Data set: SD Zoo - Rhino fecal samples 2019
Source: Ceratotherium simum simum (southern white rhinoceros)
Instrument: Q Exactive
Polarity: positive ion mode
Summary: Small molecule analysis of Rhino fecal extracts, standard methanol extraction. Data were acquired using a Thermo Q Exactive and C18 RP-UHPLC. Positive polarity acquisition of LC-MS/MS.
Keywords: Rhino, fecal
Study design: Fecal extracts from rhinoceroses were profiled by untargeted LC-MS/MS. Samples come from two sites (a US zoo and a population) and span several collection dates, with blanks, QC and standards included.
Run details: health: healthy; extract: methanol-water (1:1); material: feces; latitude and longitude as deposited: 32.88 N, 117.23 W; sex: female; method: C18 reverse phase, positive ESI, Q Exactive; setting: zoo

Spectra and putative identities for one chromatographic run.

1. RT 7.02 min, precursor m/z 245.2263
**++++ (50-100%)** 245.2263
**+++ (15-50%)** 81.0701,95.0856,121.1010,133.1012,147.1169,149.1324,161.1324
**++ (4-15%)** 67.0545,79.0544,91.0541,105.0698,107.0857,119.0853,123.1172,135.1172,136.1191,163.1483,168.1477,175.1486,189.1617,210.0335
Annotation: Fragments: 161.1324 C12H17+, 149.1324 C11H17+, 147.1169 C11H15+, 133.1012 C10H13+, 121.1010 C9H13+, 95.0856 C7H11+. The ion is C18H29+. Estimated probability 1.00.

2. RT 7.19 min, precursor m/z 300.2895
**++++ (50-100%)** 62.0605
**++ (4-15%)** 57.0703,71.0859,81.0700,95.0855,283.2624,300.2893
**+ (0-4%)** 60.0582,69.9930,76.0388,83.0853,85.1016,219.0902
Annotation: Fragment formulas: 283.2624 C18H35O2+, 62.0605 C2H8NO+. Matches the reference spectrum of Palmitoylethanolamide. Formula C18H37NO2, ion [M+H]+, structure C(CCCCC)CCCCCCCCCC(=O)NCCO. Chain isomers are possible.

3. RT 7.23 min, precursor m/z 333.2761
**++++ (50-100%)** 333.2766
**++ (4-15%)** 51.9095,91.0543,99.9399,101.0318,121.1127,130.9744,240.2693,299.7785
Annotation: Unknown.

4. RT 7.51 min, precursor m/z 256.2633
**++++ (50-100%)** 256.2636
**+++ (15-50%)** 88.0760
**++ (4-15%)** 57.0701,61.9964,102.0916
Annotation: Fragment formulas: 88.0760 C4H10NO+, 57.0701 C4H9+. Likely formula C16H33NO ([M+H]+, ion C16H34NO+). Estimated probability 0.92.
Structure candidates for C16H33NO [M+H]+, most likely first: 0.49 4-Dodecylmorpholine, CCCCCCCCCCCCN1CCOCC1; 0.19 Palmitamide, CCCCCCCCCCCCCCCC(N)=O; 0.04 4-(9,9-dimethyldecyl)morpholine, CC(C)(C)CCCCCCCCN1CCOCC1; 0.28 not listed

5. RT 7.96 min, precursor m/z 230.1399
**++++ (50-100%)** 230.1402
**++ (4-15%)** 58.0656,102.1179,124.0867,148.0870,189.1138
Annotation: Assigned ions: 189.1138 C10H13N4+, 148.0870 C8H10N3+, 124.0867 C6H10N3+, 58.0656 C3H8N+. The ion is C12H16N5+. Estimated probability 0.92.

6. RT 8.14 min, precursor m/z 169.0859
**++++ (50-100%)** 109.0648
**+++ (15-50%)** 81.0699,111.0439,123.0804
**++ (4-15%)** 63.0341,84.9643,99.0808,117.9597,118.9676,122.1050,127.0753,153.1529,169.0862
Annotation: Peaks explained: 123.0804 C8H11O+, 111.0439 C6H7O2+, 109.0648 C7H9O+, 81.0699 C6H9+. Likely formula C9H12O3 ([M+H]+, ion C9H13O3+). Estimated probability 0.87.
Structure candidates for C9H12O3 [M+H]+, most likely first: 0.18 3-methyl-2-(3-oxobutyl)-2H-furan-5-one, CC(=O)CCC1OC(=O)C=C1C; 0.14 3,5-dimethyl-5-(2-oxopropyl)furan-2-one, CC(=O)CC1(C)C=C(C)C(=O)O1; 0.07 CC(=O)CCC1=C(C)COC1=O (in silico); 0.03 CC(=O)CC1OC(=O)C(C)=C1C (in silico); 0.58 not listed

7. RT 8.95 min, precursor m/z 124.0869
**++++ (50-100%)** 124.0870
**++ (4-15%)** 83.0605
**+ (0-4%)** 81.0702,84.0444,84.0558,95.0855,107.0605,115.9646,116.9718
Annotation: Assigned ions: 107.0605 C6H7N2+, 84.0558 C3H6N3+, 83.0605 C4H7N2+. The ion is C6H10N3+. Estimated probability 1.00.

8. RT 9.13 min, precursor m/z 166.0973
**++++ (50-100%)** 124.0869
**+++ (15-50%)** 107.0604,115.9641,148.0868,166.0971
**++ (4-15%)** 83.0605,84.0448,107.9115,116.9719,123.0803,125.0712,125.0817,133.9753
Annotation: Peaks explained: 148.0868 C8H10N3+, 124.0869 C6H10N3+, 107.0604 C6H7N2+, 83.0605 C4H7N2+. Likely formula C8H11N3O ([M+H]+, ion C8H12N3O+). Estimated probability 0.94.

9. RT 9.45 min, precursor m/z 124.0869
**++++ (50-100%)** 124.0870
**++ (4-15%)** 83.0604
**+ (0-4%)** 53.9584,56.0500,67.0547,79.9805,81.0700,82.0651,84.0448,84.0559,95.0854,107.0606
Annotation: Fragments: 107.0606 C6H7N2+, 83.0604 C4H7N2+. The ion is C6H10N3+. Estimated probability 1.00.

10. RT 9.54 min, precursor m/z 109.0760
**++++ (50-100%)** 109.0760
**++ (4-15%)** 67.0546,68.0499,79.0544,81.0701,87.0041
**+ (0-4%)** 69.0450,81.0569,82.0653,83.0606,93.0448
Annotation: Fragments: 93.0448 C5H5N2+, 83.0606 C4H7N2+, 82.0653 C5H8N+, 69.0450 C3H5N2+, 68.0499 C4H6N+, 67.0546 C5H7+. The ion is C6H9N2+. Estimated probability 1.00.

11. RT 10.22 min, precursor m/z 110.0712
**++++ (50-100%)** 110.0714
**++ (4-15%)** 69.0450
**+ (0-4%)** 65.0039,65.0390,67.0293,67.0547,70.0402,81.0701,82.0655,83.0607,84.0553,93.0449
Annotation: Fragments: 93.0449 C5H5N2+, 83.0607 C4H7N2+, 69.0450 C3H5N2+. The ion is C5H8N3+. Estimated probability 1.00.

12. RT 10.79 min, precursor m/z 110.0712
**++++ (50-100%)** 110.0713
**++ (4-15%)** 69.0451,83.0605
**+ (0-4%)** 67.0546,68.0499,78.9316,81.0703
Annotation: Fragments: 83.0605 C4H7N2+, 69.0451 C3H5N2+, 68.0499 C4H6N+. The ion is C5H8N3+. Estimated probability 1.00.

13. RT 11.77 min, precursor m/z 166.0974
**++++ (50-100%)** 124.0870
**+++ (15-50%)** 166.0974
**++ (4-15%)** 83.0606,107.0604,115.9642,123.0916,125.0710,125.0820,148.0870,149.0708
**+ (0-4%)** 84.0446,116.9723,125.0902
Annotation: Main product ions: 125.0710 C6H9N2O+, 124.0870 C6H10N3+. The ion is C8H12N3O+. Estimated probability 0.99.

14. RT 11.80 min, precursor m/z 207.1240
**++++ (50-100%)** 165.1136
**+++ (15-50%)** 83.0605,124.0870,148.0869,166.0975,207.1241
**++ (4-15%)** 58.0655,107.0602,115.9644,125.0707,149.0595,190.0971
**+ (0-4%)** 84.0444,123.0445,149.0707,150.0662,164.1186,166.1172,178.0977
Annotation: Main product ions: 166.0975 C8H12N3O+, 165.1136 C8H13N4+, 148.0869 C8H10N3+, 124.0870 C6H10N3+. The ion is C10H15N4O+. Estimated probability 1.00.

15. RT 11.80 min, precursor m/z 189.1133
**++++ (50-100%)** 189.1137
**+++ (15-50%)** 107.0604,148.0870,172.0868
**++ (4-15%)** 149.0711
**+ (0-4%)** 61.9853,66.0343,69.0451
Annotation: Fragment formulas: 172.0868 C10H10N3+, 148.0870 C8H10N3+, 107.0604 C6H7N2+, 69.0451 C3H5N2+. The ion is C10H13N4+. Estimated probability 0.99.

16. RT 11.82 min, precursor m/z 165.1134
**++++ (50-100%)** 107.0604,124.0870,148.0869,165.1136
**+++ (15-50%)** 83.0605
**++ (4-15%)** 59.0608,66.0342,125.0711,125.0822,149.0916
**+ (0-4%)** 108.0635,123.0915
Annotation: Assigned ions: 148.0869 C8H10N3+, 124.0870 C6H10N3+, 107.0604 C6H7N2+. The ion is C8H13N4+. Estimated probability 1.00. Possibly an in-source product of 14.

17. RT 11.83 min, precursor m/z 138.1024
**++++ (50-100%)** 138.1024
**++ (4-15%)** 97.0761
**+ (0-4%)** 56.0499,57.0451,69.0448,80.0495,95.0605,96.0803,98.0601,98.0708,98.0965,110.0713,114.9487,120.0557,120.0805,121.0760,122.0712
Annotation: Main product ions: 121.0760 C7H9N2+, 97.0761 C5H9N2+, 56.0499 C3H6N+. The ion is C7H12N3+. Estimated probability 1.00.

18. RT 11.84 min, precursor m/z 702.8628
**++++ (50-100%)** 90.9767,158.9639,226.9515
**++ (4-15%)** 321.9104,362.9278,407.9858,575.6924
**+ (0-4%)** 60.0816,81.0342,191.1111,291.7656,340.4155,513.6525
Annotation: Not annotated.

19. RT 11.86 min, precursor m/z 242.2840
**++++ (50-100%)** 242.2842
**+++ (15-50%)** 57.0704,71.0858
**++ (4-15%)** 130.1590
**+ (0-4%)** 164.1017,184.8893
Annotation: Fragment formulas: 130.1590 C8H20N+, 71.0858 C5H11+, 57.0704 C4H9+. The ion is C16H36N+. Class: Organonitrogen compounds. Estimated probability 1.00.
